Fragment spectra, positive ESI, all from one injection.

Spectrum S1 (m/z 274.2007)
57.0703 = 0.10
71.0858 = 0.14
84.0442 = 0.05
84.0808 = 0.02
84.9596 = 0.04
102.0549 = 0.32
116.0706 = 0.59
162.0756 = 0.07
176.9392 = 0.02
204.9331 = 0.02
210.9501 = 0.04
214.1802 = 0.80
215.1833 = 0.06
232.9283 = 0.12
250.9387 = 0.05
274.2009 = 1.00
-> Ion C14H28NO4+, likely [M+H]+ of C14H27NO4; structure open. Class: Carboxylic acids and derivatives. Estimated probability 0.88. RT = 192 s.
Peaks:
- 57.0703: C4H9+
- 71.0858: C5H11+
- 84.0442: C4H6NO+
- 102.0549: C4H8NO2+
- 116.0706: C5H10NO2+
- 162.0756: C6H12NO4+
- 214.1802: C12H24NO2+ (loss of C2H4O2)
- 274.2009: C14H28NO4+ (precursor)

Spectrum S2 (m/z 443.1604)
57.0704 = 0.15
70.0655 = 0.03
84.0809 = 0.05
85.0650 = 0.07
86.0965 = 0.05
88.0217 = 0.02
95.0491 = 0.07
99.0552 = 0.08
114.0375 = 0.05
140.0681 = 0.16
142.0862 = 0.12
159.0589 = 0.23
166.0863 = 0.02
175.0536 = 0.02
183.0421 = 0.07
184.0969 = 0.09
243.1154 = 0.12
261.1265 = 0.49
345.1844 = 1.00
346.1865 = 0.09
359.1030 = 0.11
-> Ion C16H32N2O8PS+, likely [M+H]+ of C16H31N2O8PS; structure open. Class: Carboxylic acids and derivatives. Estimated probability 0.92. RT = 194 s.
Peaks:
- 57.0704: C4H9+
- 84.0809: C5H10N+
- 85.0650: C5H9O+
- 86.0965: C5H12N+
- 95.0491: C6H7O+
- 99.0552: C4H7N2O+
- 114.0375: C5H8NS+
- 142.0862: C7H12NO2+
- 159.0589: C6H11N2OS+
- 183.0421: C5H12O5P+
- 184.0969: C9H14NO3+
- 261.1265: C11H21N2O3S+
- 345.1844: C16H29N2O4S+ (loss of H3PO4)
- 359.1030: C11H24N2O7PS+ (loss of C5H8O)

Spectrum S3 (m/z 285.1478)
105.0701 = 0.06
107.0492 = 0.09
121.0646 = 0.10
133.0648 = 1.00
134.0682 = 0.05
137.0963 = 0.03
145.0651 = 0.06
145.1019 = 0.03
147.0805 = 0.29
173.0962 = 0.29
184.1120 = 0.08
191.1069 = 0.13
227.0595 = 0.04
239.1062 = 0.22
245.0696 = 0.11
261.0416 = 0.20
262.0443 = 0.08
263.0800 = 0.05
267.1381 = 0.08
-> The ion is C18H21O3+. Estimated probability 1.00. RT = 195 s.
Peaks:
- 105.0701: C8H9+
- 107.0492: C7H7O+
- 121.0646: C8H9O+
- 133.0648: C9H9O+
- 145.0651: C10H9O+
- 147.0805: C10H11O+
- 173.0962: C12H13O+
- 191.1069: C12H15O2+ (loss of C6H6O)
- 239.1062: C16H15O2+ (loss of C2H6O)
- 267.1381: C18H19O2+ (loss of H2O)

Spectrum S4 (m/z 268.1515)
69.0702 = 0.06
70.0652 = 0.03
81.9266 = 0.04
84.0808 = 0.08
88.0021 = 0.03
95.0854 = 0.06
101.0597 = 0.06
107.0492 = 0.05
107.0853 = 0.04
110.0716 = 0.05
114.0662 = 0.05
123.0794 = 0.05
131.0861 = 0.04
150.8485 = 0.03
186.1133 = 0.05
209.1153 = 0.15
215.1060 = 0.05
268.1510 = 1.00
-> Ion C12H23NNaO4+, likely [M+Na]+ of C12H23NO4; structure open. Another ion of the same compound would help confirm this. Estimated probability 0.93. RT = 201 s.
Peaks:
- 69.0702: C5H9+
- 70.0652: C4H8N+
- 84.0808: C5H10N+
- 88.0021: C2H2NO3+
- 95.0854: C7H11+
- 101.0597: C5H9O2+
- 107.0492: C7H7O+
- 107.0853: C8H11+
- 123.0794: C8H11O+
- 131.0861: C10H11+
- 186.1133: C9H16NO3+ (loss of C3H7NaO)
- 209.1153: C10H18NaO3+ (loss of C2H5NO)
- 268.1510: C12H23NNaO4+ (precursor)

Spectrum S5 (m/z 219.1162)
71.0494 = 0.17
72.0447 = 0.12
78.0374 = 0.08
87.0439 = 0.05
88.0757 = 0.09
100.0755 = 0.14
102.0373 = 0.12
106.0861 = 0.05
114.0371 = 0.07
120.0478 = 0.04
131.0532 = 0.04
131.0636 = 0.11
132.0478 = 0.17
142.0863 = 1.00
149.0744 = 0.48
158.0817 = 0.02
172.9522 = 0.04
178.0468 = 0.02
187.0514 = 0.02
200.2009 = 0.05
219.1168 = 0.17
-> Ion C9H19N2O2S+, likely [M+H]+ of C9H18N2O2S; structure open. Estimated probability 0.97. RT = 204 s.
Peaks:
- 71.0494: C4H7O+
- 72.0447: C3H6NO+
- 78.0374: C2H8NS+
- 87.0439: C4H7O2+
- 88.0757: C4H10NO+
- 100.0755: C5H10NO+
- 102.0373: C4H8NS+
- 106.0861: C4H12NO2+
- 114.0371: C5H8NS+
- 120.0478: C4H10NOS+ (loss of C5H9NO)
- 131.0636: C5H11N2S+ (loss of C4H8O2)
- 132.0478: C5H10NOS+ (loss of C4H9NO)
- 142.0863: C7H12NO2+ (loss of C2H7NS)
- 149.0744: C5H13N2OS+ (loss of C4H6O)
- 219.1168: C9H19N2O2S+ (precursor)
Structure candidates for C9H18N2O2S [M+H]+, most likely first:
- CC(C)C(=O)NCCC(=O)NCCS (in silico), p=0.16
- N-[3-oxo-3-(2-sulfanylethylamino)propyl]butanamide, CCCC(=O)NCCC(=O)NCCS, p=0.08
- something else, p=0.76

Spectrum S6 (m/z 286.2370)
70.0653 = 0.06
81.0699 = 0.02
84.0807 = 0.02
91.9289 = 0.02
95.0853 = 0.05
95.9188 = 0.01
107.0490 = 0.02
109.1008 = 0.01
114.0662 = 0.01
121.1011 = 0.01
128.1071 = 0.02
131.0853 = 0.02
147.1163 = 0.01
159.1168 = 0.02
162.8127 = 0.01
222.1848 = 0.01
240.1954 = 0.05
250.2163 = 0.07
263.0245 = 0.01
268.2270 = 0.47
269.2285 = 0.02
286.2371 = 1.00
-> Ion C16H32NO3+, likely [M+H]+ of C16H31NO3; structure open. Estimated probability 0.83. RT = 206 s.
Peaks:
- 70.0653: C4H8N+
- 81.0699: C6H9+
- 95.0853: C7H11+
- 107.0490: C7H7O+
- 128.1071: C7H14NO+
- 240.1954: C14H26NO2+ (loss of C2H6O)
- 250.2163: C16H28NO+ (loss of 2 H2O)
- 268.2270: C16H30NO2+ (loss of H2O)
- 286.2371: C16H32NO3+ (precursor)
Structure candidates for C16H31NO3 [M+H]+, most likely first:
- CC1NC(CCCCCCCCCC(=O)O)CCC1O (in silico), p=0.13
- something else, p=0.87

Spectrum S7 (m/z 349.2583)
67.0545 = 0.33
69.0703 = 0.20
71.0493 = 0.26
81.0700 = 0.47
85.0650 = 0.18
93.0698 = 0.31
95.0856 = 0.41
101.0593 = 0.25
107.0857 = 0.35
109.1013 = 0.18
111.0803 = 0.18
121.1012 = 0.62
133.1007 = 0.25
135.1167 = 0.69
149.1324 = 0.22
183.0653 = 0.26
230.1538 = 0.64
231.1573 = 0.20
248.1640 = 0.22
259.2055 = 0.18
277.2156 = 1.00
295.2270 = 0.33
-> Ion C18H37O6+, likely [M+H]+ of C18H36O6; structure open. Class: Fatty Acyls. Estimated probability 0.96. RT = 211 s.
Peaks:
- 67.0545: C5H7+
- 69.0703: C5H9+
- 71.0493: C4H7O+
- 81.0700: C6H9+
- 85.0650: C5H9O+
- 93.0698: C7H9+
- 95.0856: C7H11+
- 101.0593: C5H9O2+
- 107.0857: C8H11+
- 109.1013: C8H13+
- 111.0803: C7H11O+
- 121.1012: C9H13+
- 133.1007: C10H13+
- 135.1167: C10H15+
- 149.1324: C11H17+
- 259.2055: C18H27O+ (loss of H10O5)
- 277.2156: C18H29O2+ (loss of H8O4)
- 295.2270: C18H31O3+ (loss of 3 H2O)
Structure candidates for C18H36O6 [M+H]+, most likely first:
- 9,10,12,13-Tetrahydroxyoctadecanoic acid, CCCCCC(O)C(O)CC(O)C(O)CCCCCCCC(=O)O, p=0.19
- O=C(O)CCCCCCCC(O)CCC(O)C(O)CCCCCO (in silico), p=0.05
- something else, p=0.76

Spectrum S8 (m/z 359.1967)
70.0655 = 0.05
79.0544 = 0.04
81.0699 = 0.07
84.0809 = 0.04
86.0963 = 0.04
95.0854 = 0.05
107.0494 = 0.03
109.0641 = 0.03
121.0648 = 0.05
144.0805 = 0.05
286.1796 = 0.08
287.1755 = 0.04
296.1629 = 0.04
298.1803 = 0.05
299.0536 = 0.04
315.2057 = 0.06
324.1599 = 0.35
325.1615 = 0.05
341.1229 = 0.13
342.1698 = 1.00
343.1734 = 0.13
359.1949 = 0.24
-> The ion is C20H27N2O4+. Estimated probability 0.98. RT = 214 s.
Peaks:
- 70.0655: C4H8N+
- 79.0544: C6H7+
- 81.0699: C6H9+
- 84.0809: C5H10N+
- 86.0963: C5H12N+
- 95.0854: C7H11+
- 121.0648: C8H9O+
- 144.0805: C10H10N+
- 286.1796: C18H24NO2+ (loss of C2H3NO2)
- 287.1755: C17H23N2O2+ (loss of C3H4O2)
- 298.1803: C19H24NO2+ (loss of CH3NO2)
- 315.2057: C19H27N2O2+ (loss of CO2)
- 324.1599: C20H22NO3+ (loss of H2O + NH3)
- 342.1698: C20H24NO4+ (loss of NH3)
- 359.1949: C20H27N2O4+ (precursor)

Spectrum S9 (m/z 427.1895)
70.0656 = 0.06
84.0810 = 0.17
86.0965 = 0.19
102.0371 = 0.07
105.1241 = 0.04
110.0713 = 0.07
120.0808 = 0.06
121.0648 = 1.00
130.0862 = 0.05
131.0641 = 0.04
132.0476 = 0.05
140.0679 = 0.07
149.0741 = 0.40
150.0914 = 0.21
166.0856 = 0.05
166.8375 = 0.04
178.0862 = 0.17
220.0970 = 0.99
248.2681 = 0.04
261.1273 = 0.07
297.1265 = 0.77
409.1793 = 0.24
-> Ion C20H31N2O6S+, likely [M+H]+ of C20H30N2O6S; structure open. Estimated probability 0.94. RT = 215 s.
Peaks:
- 70.0656: C4H8N+
- 84.0810: C5H10N+
- 86.0965: C5H12N+
- 102.0371: C4H8NS+
- 120.0808: C8H10N+
- 121.0648: C8H9O+
- 130.0862: C6H12NO2+
- 131.0641: C5H11N2S+
- 132.0476: C5H10NOS+
- 149.0741: C5H13N2OS+
- 150.0914: C9H12NO+
- 166.0856: C9H12NO2+
- 178.0862: C10H12NO2+
- 220.0970: C12H14NO3+
- 297.1265: C14H21N2O3S+
- 409.1793: C20H29N2O5S+ (loss of H2O)

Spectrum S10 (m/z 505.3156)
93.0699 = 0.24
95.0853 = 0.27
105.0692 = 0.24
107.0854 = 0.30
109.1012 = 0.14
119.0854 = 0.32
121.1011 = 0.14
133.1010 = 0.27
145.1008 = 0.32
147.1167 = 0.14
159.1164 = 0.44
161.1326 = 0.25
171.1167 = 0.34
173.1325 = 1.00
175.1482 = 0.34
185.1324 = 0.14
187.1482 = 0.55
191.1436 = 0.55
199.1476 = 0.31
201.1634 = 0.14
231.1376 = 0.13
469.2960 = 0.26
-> Ion C29H45O7+, likely [M+H]+ of C29H44O7; structure open. Estimated probability 0.95. RT = 238 s.
Peaks:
- 93.0699: C7H9+
- 95.0853: C7H11+
- 105.0692: C8H9+
- 107.0854: C8H11+
- 109.1012: C8H13+
- 119.0854: C9H11+
- 121.1011: C9H13+
- 133.1010: C10H13+
- 145.1008: C11H13+
- 147.1167: C11H15+
- 159.1164: C12H15+
- 161.1326: C12H17+
- 171.1167: C13H15+
- 173.1325: C13H17+
- 175.1482: C13H19+
- 185.1324: C14H17+
- 187.1482: C14H19+
- 191.1436: C13H19O+
- 199.1476: C15H19+
- 201.1634: C15H21+
- 231.1376: C15H19O2+
- 469.2960: C29H41O5+ (loss of 2 H2O)

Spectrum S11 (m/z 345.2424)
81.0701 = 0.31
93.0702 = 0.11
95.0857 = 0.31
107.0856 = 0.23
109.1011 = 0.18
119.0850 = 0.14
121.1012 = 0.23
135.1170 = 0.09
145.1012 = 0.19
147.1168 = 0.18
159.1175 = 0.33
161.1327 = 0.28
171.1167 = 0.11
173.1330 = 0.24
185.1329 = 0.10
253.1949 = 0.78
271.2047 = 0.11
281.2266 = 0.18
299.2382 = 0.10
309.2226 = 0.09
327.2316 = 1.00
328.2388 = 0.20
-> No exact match. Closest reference: Deoxycholic acid, CC(CCC(=O)O)C1CCC2C3CCC4CC(O)CCC4(C)C3CC(O)C12C ([M+H-H2O]+ 375.2894), shifted by -30.0470 (-C2H6). (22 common, 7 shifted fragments) Ion formula C22H33O3+. The link is tentative. RT = 243 s.
Peaks:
- 81.0701: C6H9+
- 93.0702: C7H9+
- 95.0857: C7H11+
- 107.0856: C8H11+
- 109.1011: C8H13+
- 119.0850: C9H11+
- 121.1012: C9H13+
- 135.1170: C10H15+
- 145.1012: C11H13+
- 147.1168: C11H15+
- 159.1175: C12H15+
- 161.1327: C12H17+
- 171.1167: C13H15+
- 173.1330: C13H17+
- 185.1329: C14H17+
- 281.2266: C21H29+ (loss of CH2O2 + H2O)
- 309.2226: C22H29O+ (loss of 2 H2O)
- 327.2316: C22H31O2+ (loss of H2O)

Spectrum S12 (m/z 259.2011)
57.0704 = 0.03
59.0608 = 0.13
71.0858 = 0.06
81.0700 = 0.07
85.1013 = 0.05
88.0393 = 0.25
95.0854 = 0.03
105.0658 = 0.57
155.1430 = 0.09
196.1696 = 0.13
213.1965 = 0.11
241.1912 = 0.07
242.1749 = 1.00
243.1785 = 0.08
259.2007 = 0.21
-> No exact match. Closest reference: Asn-C10:0, CCCCCCCCCC(=O)NC(CC(N)=O)C(=O)O ([M+H]+ 287.1965), shifted by -27.9949 (-CO). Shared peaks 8, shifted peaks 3. So [M+H]+ of C13H26N2O3. The scaffold is a hypothesis. RT = 245 s.
Peaks:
- 57.0704: C4H9+
- 59.0608: C2H7N2+
- 71.0858: C5H11+
- 81.0700: C6H9+
- 85.1013: C6H13+
- 88.0393: C3H6NO2+
- 95.0854: C7H11+
- 105.0658: C3H9N2O2+
- 155.1430: C10H19O+
- 242.1749: C13H24NO3+ (loss of NH3)
- 259.2007: C13H27N2O3+ (precursor)

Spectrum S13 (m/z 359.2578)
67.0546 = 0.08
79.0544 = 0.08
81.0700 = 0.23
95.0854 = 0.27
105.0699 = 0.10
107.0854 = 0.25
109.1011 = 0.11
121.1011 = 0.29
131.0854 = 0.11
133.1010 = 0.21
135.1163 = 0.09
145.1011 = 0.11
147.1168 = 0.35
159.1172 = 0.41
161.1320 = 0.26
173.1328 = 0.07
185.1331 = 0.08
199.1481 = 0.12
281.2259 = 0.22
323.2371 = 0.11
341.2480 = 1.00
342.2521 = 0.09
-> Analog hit: ChenoDeoxyCholic acid | CC(CCC(=O)O)C1CCC2C3C(O)CC4CC(O)CCC4(C)C3CCC12C | [M+H-H2O]+ | delta -16.0313 | -CH4. (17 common, 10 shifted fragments) That gives C23H35O3+. The formula is firmer than the structure. RT = 249 s.
Peaks:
- 67.0546: C5H7+
- 79.0544: C6H7+
- 81.0700: C6H9+
- 95.0854: C7H11+
- 105.0699: C8H9+
- 107.0854: C8H11+
- 109.1011: C8H13+
- 121.1011: C9H13+
- 131.0854: C10H11+
- 133.1010: C10H13+
- 135.1163: C10H15+
- 145.1011: C11H13+
- 147.1168: C11H15+
- 159.1172: C12H15+
- 161.1320: C12H17+
- 173.1328: C13H17+
- 185.1331: C14H17+
- 199.1481: C15H19+
- 323.2371: C23H31O+ (loss of 2 H2O)
- 341.2480: C23H33O2+ (loss of H2O)

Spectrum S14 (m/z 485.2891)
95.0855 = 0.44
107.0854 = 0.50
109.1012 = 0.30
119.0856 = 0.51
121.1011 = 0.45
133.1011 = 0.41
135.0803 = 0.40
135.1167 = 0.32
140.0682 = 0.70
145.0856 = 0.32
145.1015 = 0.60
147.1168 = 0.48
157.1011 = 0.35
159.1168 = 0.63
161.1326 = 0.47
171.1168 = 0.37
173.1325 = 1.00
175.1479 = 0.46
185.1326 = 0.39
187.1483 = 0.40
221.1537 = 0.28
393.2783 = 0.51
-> The ion is C29H41O6+. Estimated probability 0.98. RT = 258 s.
Peaks:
- 95.0855: C7H11+
- 107.0854: C8H11+
- 109.1012: C8H13+
- 119.0856: C9H11+
- 121.1011: C9H13+
- 133.1011: C10H13+
- 135.0803: C9H11O+
- 135.1167: C10H15+
- 145.0856: C7H13O3+
- 145.1015: C11H13+
- 147.1168: C11H15+
- 157.1011: C12H13+
- 159.1168: C12H15+
- 161.1326: C12H17+
- 171.1168: C13H15+
- 173.1325: C13H17+
- 175.1479: C13H19+
- 185.1326: C14H17+
- 187.1483: C14H19+
- 221.1537: C14H21O2+
- 393.2783: C27H37O2+ (loss of C2H4O4)

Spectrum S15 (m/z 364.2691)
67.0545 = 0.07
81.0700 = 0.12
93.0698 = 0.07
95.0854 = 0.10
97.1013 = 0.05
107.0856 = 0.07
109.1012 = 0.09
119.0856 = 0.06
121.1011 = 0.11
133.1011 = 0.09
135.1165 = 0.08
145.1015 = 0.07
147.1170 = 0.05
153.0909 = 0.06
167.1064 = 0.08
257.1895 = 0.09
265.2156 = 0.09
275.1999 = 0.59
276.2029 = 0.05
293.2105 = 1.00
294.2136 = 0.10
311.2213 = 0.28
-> Ion C18H38NO6+, likely [M+NH4]+ of C18H34O6; structure open. Class: Fatty Acyls. Estimated probability 0.98. RT = 259 s.
Peaks:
- 67.0545: C5H7+
- 81.0700: C6H9+
- 93.0698: C7H9+
- 95.0854: C7H11+
- 97.1013: C7H13+
- 107.0856: C8H11+
- 109.1012: C8H13+
- 119.0856: C9H11+
- 121.1011: C9H13+
- 133.1011: C10H13+
- 135.1165: C10H15+
- 145.1015: C11H13+
- 147.1170: C11H15+
- 153.0909: C9H13O2+
- 167.1064: C10H15O2+
- 265.2156: C17H29O2+ (loss of CH9NO4)
- 275.1999: C18H27O2+ (loss of H11NO4)
- 293.2105: C18H29O3+ (loss of H9NO3)
- 311.2213: C18H31O4+ (loss of 2 H2O + NH3)
Structure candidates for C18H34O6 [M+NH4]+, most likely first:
- Phloionic acid, O=C(O)CCCCCCCC(O)C(O)CCCCCCCC(=O)O, p=0.46
- something else, p=0.54

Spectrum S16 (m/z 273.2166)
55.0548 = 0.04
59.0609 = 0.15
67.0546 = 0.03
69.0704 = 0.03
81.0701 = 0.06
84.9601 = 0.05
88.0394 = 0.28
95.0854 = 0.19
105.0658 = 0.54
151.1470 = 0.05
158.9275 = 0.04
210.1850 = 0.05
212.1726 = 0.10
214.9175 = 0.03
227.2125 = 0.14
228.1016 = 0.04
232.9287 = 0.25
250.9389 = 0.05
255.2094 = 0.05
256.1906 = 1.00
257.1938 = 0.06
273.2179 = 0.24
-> Ion C14H29N2O3+, likely [M+H]+ of C14H28N2O3; structure open. Estimated probability 0.97. RT = 261 s.
Peaks:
- 55.0548: C4H7+
- 59.0609: C2H7N2+
- 81.0701: C6H9+
- 88.0394: C3H6NO2+
- 95.0854: C7H11+
- 105.0658: C3H9N2O2+
- 210.1850: C13H24NO+ (loss of CH5NO2)
- 227.2125: C13H27N2O+ (loss of CH2O2)
- 256.1906: C14H26NO3+ (loss of NH3)
- 273.2179: C14H29N2O3+ (precursor)

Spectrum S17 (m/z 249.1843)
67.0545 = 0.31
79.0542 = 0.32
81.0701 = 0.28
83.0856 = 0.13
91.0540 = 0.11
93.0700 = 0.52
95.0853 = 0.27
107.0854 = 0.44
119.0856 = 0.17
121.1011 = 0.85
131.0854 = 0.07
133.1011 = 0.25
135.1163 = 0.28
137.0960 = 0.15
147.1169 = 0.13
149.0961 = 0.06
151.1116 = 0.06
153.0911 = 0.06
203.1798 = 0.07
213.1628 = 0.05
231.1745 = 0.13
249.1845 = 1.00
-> The ion is C16H25O2+. Estimated probability 1.00. RT = 268 s.
Peaks:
- 67.0545: C5H7+
- 79.0542: C6H7+
- 81.0701: C6H9+
- 83.0856: C6H11+
- 91.0540: C7H7+
- 93.0700: C7H9+
- 95.0853: C7H11+
- 107.0854: C8H11+
- 119.0856: C9H11+
- 121.1011: C9H13+
- 131.0854: C10H11+
- 133.1011: C10H13+
- 135.1163: C10H15+
- 137.0960: C9H13O+
- 147.1169: C11H15+
- 149.0961: C10H13O+
- 151.1116: C10H15O+ (loss of C6H10O)
- 153.0911: C9H13O2+ (loss of C7H12)
- 203.1798: C15H23+ (loss of CH2O2)
- 213.1628: C16H21+ (loss of 2 H2O)
- 231.1745: C16H23O+ (loss of H2O)
- 249.1845: C16H25O2+ (precursor)

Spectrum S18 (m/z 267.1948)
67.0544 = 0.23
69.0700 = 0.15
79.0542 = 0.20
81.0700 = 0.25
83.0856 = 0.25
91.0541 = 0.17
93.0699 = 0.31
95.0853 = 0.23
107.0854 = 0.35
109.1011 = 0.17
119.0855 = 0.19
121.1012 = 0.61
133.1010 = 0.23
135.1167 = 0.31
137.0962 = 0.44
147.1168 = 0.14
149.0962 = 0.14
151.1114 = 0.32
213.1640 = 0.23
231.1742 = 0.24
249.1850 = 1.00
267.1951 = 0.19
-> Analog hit: FA 18:2;O3 | [M+H-2H2O]+ | delta -26.0157 | -C2H2. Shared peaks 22, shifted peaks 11. That gives C16H27O3+. The scaffold is a hypothesis. RT = 269 s.
Peaks:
- 67.0544: C5H7+
- 69.0700: C5H9+
- 79.0542: C6H7+
- 81.0700: C6H9+
- 83.0856: C6H11+
- 91.0541: C7H7+
- 93.0699: C7H9+
- 95.0853: C7H11+
- 107.0854: C8H11+
- 109.1011: C8H13+
- 119.0855: C9H11+
- 121.1012: C9H13+
- 133.1010: C10H13+
- 135.1167: C10H15+
- 137.0962: C9H13O+
- 147.1168: C11H15+
- 149.0962: C10H13O+
- 151.1114: C10H15O+
- 213.1640: C16H21+ (loss of 3 H2O)
- 231.1742: C16H23O+ (loss of 2 H2O)
- 249.1850: C16H25O2+ (loss of H2O)
- 267.1951: C16H27O3+ (precursor)

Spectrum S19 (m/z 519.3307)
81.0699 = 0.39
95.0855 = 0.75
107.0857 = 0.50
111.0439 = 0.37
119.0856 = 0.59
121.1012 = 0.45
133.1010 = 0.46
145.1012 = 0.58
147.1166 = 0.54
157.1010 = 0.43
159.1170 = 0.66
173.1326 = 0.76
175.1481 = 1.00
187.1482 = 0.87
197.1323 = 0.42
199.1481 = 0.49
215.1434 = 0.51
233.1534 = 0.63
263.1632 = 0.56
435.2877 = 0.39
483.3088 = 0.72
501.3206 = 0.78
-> Level 3: related to the [M+H]+ ion of Platicodigenin, CC1(C)CCC2(C(=O)O)C(O)CC3(C)C(=CCC4C5(C)CC(O)C(O)C(CO)(CO)C5CCC43C)C2C1, with -H2 (-2.0157 Da). (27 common, 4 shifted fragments) So [M+H]+ of C30H46O7. The formula is firmer than the structure. RT = 269 s.
Peaks:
- 81.0699: C6H9+
- 95.0855: C7H11+
- 107.0857: C8H11+
- 119.0856: C9H11+
- 121.1012: C9H13+
- 133.1010: C10H13+
- 145.1012: C11H13+
- 147.1166: C11H15+
- 157.1010: C12H13+
- 159.1170: C12H15+
- 173.1326: C13H17+
- 175.1481: C13H19+
- 187.1482: C14H19+
- 197.1323: C15H17+
- 199.1481: C15H19+
- 483.3088: C30H43O5+ (loss of 2 H2O)
- 501.3206: C30H45O6+ (loss of H2O)

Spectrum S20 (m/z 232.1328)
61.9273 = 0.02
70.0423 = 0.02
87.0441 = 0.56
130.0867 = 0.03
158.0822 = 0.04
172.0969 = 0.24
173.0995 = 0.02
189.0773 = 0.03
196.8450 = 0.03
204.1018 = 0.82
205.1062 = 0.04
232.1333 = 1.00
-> The ion is C14H18NO2+. Estimated probability 0.99. RT = 269 s.
Peaks:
- 87.0441: C4H7O2+
- 204.1018: C12H14NO2+ (loss of C2H4)
- 232.1333: C14H18NO2+ (precursor)

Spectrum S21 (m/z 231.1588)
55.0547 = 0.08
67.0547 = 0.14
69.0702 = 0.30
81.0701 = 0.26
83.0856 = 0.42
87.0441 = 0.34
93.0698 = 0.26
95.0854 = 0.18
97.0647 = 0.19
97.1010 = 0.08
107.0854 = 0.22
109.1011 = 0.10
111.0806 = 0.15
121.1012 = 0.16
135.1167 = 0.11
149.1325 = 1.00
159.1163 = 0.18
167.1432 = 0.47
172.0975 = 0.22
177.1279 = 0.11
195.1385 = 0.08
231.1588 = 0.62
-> Ion C12H23O4+, likely [M+H]+ of C12H22O4; structure open. Estimated probability 0.96. RT = 273 s.
Peaks:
- 55.0547: C4H7+
- 67.0547: C5H7+
- 69.0702: C5H9+
- 81.0701: C6H9+
- 83.0856: C6H11+
- 87.0441: C4H7O2+
- 93.0698: C7H9+
- 95.0854: C7H11+
- 97.0647: C6H9O+
- 97.1010: C7H13+
- 107.0854: C8H11+
- 109.1011: C8H13+
- 111.0806: C7H11O+
- 121.1012: C9H13+
- 135.1167: C10H15+ (loss of C2H8O4)
- 149.1325: C11H17+ (loss of CH6O4)
- 159.1163: C12H15+ (loss of H8O4)
- 167.1432: C11H19O+ (loss of CH2O2 + H2O)
- 177.1279: C12H17O+ (loss of 3 H2O)
- 195.1385: C12H19O2+ (loss of 2 H2O)
- 231.1588: C12H23O4+ (precursor)
Structure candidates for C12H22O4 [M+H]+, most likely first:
- Dodecanedioic acid, O=C(O)CCCCCCCCCCC(=O)O, p=0.39
- something else, p=0.61

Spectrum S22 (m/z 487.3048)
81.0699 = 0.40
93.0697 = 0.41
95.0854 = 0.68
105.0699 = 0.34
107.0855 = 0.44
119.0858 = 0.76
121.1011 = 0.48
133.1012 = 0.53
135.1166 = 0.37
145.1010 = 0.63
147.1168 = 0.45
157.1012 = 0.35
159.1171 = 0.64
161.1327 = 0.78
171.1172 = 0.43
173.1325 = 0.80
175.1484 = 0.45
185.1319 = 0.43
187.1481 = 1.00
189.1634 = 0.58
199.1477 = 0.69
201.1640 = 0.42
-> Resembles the [M+H]+ spectrum of ilexgeninA (CC1CCC2(C(=O)O)CCC3(C)C(=CCC4C5(C)CCC(O)C(C)(C(=O)O)C5CCC43C)C2C1(C)O, m/z 503.3367); the precursor differs by -CH4. 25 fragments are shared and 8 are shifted. Likely C29H42O6, observed as [M+H]+. The link is tentative. RT = 289 s.
Peaks:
- 81.0699: C6H9+
- 93.0697: C7H9+
- 95.0854: C7H11+
- 105.0699: C8H9+
- 107.0855: C8H11+
- 119.0858: C9H11+
- 121.1011: C9H13+
- 133.1012: C10H13+
- 135.1166: C10H15+
- 145.1010: C11H13+
- 147.1168: C11H15+
- 157.1012: C12H13+
- 159.1171: C12H15+
- 161.1327: C12H17+
- 171.1172: C13H15+
- 173.1325: C13H17+
- 175.1484: C13H19+
- 185.1319: C14H17+
- 187.1481: C14H19+
- 189.1634: C14H21+
- 199.1477: C15H19+
- 201.1640: C15H21+

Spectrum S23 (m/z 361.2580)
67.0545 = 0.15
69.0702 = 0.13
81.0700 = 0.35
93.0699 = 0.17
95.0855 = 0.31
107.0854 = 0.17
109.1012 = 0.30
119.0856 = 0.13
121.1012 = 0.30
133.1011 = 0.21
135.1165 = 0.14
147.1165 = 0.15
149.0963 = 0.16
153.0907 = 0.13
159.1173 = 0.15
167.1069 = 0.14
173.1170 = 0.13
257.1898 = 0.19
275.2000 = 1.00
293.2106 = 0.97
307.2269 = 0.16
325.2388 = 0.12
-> Ion C19H37O6+, likely [M+H]+ of C19H36O6; structure open. Estimated probability 0.97. RT = 298 s.
Peaks:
- 67.0545: C5H7+
- 69.0702: C5H9+
- 81.0700: C6H9+
- 93.0699: C7H9+
- 95.0855: C7H11+
- 107.0854: C8H11+
- 109.1012: C8H13+
- 119.0856: C9H11+
- 121.1012: C9H13+
- 133.1011: C10H13+
- 135.1165: C10H15+
- 147.1165: C11H15+
- 149.0963: C10H13O+
- 153.0907: C9H13O2+
- 159.1173: C12H15+
- 167.1069: C10H15O2+
- 173.1170: C9H17O3+
- 257.1898: C18H25O+
- 275.2000: C18H27O2+ (loss of CH10O4)
- 293.2106: C18H29O3+ (loss of CH8O3)
- 307.2269: C19H31O3+ (loss of 3 H2O)

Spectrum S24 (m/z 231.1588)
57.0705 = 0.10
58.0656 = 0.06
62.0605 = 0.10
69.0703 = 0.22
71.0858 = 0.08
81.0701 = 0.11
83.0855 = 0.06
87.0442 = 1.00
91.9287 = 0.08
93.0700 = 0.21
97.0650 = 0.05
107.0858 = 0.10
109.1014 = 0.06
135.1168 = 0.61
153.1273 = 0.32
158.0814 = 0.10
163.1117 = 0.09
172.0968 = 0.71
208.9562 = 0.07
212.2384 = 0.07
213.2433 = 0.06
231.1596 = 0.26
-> Ion C12H23O4+, likely [M+H]+ of C12H22O4; structure open. Estimated probability 0.96. RT = 303 s.
Peaks:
- 57.0705: C4H9+
- 69.0703: C5H9+
- 71.0858: C5H11+
- 81.0701: C6H9+
- 83.0855: C6H11+
- 87.0442: C4H7O2+
- 93.0700: C7H9+
- 97.0650: C6H9O+
- 107.0858: C8H11+
- 109.1014: C8H13+
- 135.1168: C10H15+ (loss of C2H8O4)
- 153.1273: C10H17O+ (loss of C2H6O3)
- 163.1117: C11H15O+ (loss of CH8O3)
- 231.1596: C12H23O4+ (precursor)
Structure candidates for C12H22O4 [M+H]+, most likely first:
- 11-methoxy-11-oxoundecanoic acid, COC(=O)CCCCCCCCCC(=O)O, p=0.08
- Dodecanedioic acid, O=C(O)CCCCCCCCCCC(=O)O, p=0.07
- something else, p=0.85

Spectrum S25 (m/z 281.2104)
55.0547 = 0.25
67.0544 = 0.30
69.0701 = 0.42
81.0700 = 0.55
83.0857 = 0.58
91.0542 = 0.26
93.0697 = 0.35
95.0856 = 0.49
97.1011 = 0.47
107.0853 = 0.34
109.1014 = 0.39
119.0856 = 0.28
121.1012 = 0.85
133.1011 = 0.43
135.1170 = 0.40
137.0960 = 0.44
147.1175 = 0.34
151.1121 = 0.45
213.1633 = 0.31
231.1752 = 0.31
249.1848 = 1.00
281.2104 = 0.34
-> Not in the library, but it fragments like FA 18:3;O offset by -14.0157 = -CH2. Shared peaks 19, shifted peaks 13. Formula C17H28O3, [M+H]+. The scaffold is a hypothesis. RT = 312 s.
Peaks:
- 55.0547: C4H7+
- 67.0544: C5H7+
- 69.0701: C5H9+
- 81.0700: C6H9+
- 83.0857: C6H11+
- 91.0542: C7H7+
- 93.0697: C7H9+
- 95.0856: C7H11+
- 97.1011: C7H13+
- 107.0853: C8H11+
- 109.1014: C8H13+
- 119.0856: C9H11+
- 121.1012: C9H13+
- 133.1011: C10H13+
- 135.1170: C10H15+
- 137.0960: C9H13O+
- 147.1175: C11H15+
- 151.1121: C10H15O+
- 281.2104: C17H29O3+ (precursor)

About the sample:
Sample origin: Mus musculus
Instrument: Q Exactive
Preparation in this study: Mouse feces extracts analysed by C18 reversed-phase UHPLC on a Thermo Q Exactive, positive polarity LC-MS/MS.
Material: feces
Medium: normal chow diet
Genotype: wild type
Project: SEED - Fpr1
